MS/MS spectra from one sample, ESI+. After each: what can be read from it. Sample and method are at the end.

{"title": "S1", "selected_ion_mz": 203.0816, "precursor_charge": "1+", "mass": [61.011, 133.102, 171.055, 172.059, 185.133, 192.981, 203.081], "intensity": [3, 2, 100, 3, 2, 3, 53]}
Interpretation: Ion formula C11H11N2O2+; adduct and structure open. (p = 0.99). It comes off at 1.2 min.
Annotated peaks: 171.055 = C10H7N2O+ (CH4O lost); 203.081 = C11H11N2O2+ precursor

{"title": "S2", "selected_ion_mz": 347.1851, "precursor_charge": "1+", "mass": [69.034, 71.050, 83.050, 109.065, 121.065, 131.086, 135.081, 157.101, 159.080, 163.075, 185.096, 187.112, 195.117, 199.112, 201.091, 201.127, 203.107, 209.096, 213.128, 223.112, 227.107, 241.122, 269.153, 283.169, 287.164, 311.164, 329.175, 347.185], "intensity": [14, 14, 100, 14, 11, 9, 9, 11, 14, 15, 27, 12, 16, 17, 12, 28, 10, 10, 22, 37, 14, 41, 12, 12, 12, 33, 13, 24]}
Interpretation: Ion formula C20H27O5+; adduct and structure open. (p = 1.00). It comes off at 2.0 min.
Annotated peaks: 69.034 = C4H5O+; 71.050 = C4H7O+; 83.050 = C5H7O+; 109.065 = C7H9O+; 121.065 = C8H9O+; 131.086 = C10H11+; 135.081 = C9H11O+; 157.101 = C12H13+; 159.080 = C11H11O+; 163.075 = C10H11O2+; 185.096 = C13H13O+; 187.112 = C13H15O+; 195.117 = C15H15+; 199.112 = C14H15O+; 201.091 = C13H13O2+; 201.127 = C14H17O+; 203.107 = C13H15O2+; 213.128 = C15H17O+; 227.107 = C15H15O2+; 241.122 = C16H17O2+; 269.153 = C18H21O2+ (C2H6O3 lost); 283.169 = C19H23O2+ (CH2O2 + H2O lost); 287.164 = C18H23O3+ (C2H4O2 lost); 311.164 = C20H23O3+ (2 H2O lost); 329.175 = C20H25O4+ (H2O lost); 347.185 = C20H27O5+ precursor

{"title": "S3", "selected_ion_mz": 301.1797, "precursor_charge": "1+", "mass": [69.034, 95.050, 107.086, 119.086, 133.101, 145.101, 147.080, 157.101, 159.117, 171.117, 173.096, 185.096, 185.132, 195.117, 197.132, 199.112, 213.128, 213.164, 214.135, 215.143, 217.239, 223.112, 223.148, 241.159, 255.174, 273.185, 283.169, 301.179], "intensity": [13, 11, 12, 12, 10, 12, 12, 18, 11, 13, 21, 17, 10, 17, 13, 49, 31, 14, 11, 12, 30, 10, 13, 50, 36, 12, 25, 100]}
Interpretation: Ion formula C19H25O3+; adduct and structure open. (p = 1.00). It comes off at 2.0 min.
Annotated peaks: 69.034 = C4H5O+; 95.050 = C6H7O+; 107.086 = C8H11+; 119.086 = C9H11+; 133.101 = C10H13+; 145.101 = C11H13+; 147.080 = C10H11O+; 157.101 = C12H13+; 159.117 = C12H15+; 171.117 = C13H15+; 173.096 = C12H13O+; 185.096 = C13H13O+; 185.132 = C14H17+; 195.117 = C15H15+; 197.132 = C15H17+; 199.112 = C14H15O+; 213.128 = C15H17O+ (C4H8O2 lost); 213.164 = C16H21+ (C3H4O3 lost); 214.135 = C15H18O+•; 215.143 = C15H19O+ (C4H6O2 lost); 223.112 = C16H15O+ (C3H10O2 lost); 223.148 = C17H19+ (C2H6O3 lost); 241.159 = C17H21O+ (C2H4O2 lost); 255.174 = C18H23O+ (CH2O2 lost); 273.185 = C18H25O2+ (CO lost); 283.169 = C19H23O2+ (H2O lost); 301.179 = C19H25O3+ precursor

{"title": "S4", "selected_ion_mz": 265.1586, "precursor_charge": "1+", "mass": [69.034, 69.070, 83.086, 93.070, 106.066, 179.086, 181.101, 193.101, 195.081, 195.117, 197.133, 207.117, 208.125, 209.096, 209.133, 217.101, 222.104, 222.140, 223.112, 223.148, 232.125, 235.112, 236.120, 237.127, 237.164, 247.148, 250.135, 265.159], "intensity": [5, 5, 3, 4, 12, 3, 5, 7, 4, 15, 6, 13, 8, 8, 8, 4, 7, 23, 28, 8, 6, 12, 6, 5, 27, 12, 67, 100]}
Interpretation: Ion formula C19H21O+; adduct and structure open. (p = 1.00). It comes off at 2.1 min.
Annotated peaks: 69.034 = C4H5O+; 69.070 = C5H9+; 83.086 = C6H11+; 93.070 = C7H9+; 179.086 = C14H11+ (C5H10O lost); 181.101 = C14H13+ (C5H8O lost); 193.101 = C15H13+ (C4H8O lost); 195.081 = C14H11O+ (C5H10 lost); 195.117 = C15H15+ (C4H6O lost); 197.133 = C15H17+ (C4H4O lost); 207.117 = C16H15+ (C3H6O lost); 208.125 = C16H16+•; 209.096 = C15H13O+ (C4H8 lost); 209.133 = C16H17+ (C3H4O lost); 217.101 = C17H13+ (C2H8O lost); 222.140 = C17H18+•; 223.112 = C16H15O+ (C3H6 lost); 223.148 = C17H19+ (C2H2O lost); 235.112 = C17H15O+ (C2H6 lost); 237.127 = C17H17O+ (C2H4 lost); 237.164 = C18H21+ (CO lost); 247.148 = C19H19+ (H2O lost); 250.135 = C18H18O+•; 265.159 = C19H21O+ precursor

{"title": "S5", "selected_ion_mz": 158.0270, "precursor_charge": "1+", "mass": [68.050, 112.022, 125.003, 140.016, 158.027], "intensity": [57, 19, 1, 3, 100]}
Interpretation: Ion formula C6H8NO2S+; adduct and structure open. (p = 1.00). It comes off at 2.4 min.
Annotated peaks: 68.050 = C4H6N+ (C2H2O2S lost); 112.022 = C5H6NS+ (CH2O2 lost); 140.016 = C6H6NOS+ (H2O lost); 158.027 = C6H8NO2S+ precursor

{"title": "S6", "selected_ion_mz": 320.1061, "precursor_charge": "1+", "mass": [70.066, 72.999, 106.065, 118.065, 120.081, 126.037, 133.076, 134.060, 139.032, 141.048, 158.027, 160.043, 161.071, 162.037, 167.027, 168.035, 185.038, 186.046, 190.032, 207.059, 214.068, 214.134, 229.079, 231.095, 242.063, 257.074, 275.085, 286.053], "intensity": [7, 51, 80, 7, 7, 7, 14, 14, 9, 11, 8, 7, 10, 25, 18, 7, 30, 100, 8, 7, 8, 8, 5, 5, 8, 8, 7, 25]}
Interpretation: Ion C15H18N3O3S+, likely [M+H]+ of C15H17N3O3S; structure open. (p = 0.88). It comes off at 2.4 min.
Annotated peaks: 70.066 = C4H8N+; 106.065 = C7H8N+; 118.065 = C8H8N+; 120.081 = C8H10N+; 126.037 = C6H8NS+; 133.076 = C8H9N2+; 134.060 = C8H8NO+; 139.032 = C6H7N2S+; 141.048 = C6H9N2S+; 158.027 = C6H8NO2S+; 160.043 = C6H10NO2S+; 161.071 = C9H9N2O+; 162.037 = C9H8NS+; 167.027 = C7H7N2OS+; 185.038 = C7H9N2O2S+; 186.046 = C7H10N2O2S+•; 190.032 = C10H8NOS+; 207.059 = C10H11N2OS+; 214.068 = C13H12NS+; 214.134 = C13H16N3+; 229.079 = C13H13N2S+ (C2H5NO3 lost); 231.095 = C13H15N2S+ (C2H3NO3 lost); 242.063 = C14H12NOS+ (CH6N2O2 lost); 257.074 = C14H13N2OS+ (CH5NO2 lost); 275.085 = C14H15N2O2S+ (CH3NO lost)

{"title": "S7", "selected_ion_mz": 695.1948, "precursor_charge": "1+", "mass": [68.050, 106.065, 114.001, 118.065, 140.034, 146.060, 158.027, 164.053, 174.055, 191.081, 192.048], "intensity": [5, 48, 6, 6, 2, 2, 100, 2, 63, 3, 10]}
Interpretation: Ion formula C32H35N6O8S2+; adduct and structure open. (p = 0.98). It comes off at 2.4 min.
Annotated peaks: 68.050 = C4H6N+; 106.065 = C7H8N+; 114.001 = C4H4NOS+; 118.065 = C8H8N+; 158.027 = C6H8NO2S+; 174.055 = C10H8NO2+; 192.048 = C10H10NOS+

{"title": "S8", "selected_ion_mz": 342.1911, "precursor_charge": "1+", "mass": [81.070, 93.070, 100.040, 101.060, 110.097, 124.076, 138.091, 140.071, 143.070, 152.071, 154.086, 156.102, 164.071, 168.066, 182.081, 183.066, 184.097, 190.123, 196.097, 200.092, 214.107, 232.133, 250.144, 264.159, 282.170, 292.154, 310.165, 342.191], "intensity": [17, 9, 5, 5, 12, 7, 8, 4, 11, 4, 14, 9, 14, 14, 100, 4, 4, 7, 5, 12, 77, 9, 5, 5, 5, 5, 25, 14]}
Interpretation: Ion formula C17H28NO6+; adduct and structure open. (p = 1.00). It comes off at 3.0 min.
Annotated peaks: 81.070 = C6H9+; 93.070 = C7H9+; 100.040 = C4H6NO2+; 101.060 = C5H9O2+; 110.097 = C7H12N+; 124.076 = C7H10NO+; 138.091 = C8H12NO+; 143.070 = C7H11O3+; 154.086 = C8H12NO2+; 156.102 = C8H14NO2+; 164.071 = C9H10NO2+; 168.066 = C8H10NO3+; 182.081 = C9H12NO3+; 190.123 = C12H16NO+; 196.097 = C10H14NO3+; 200.092 = C9H14NO4+; 214.107 = C10H16NO4+; 232.133 = C14H18NO2+; 250.144 = C14H20NO3+ (C3H8O3 lost); 264.159 = C15H22NO3+ (C2H6O3 lost); 282.170 = C15H24NO4+ (C2H4O2 lost); 292.154 = C16H22NO4+ (CH6O2 lost); 310.165 = C16H24NO5+ (CH4O lost); 342.191 = C17H28NO6+ precursor

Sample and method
Mass spectrometer: Q Exactive HF
Preparation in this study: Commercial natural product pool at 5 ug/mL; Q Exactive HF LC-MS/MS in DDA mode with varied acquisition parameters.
This injection: method: DDA, MS2 resolution 30K; material: commercial natural products pool; dose: 5 ug/mL
Project: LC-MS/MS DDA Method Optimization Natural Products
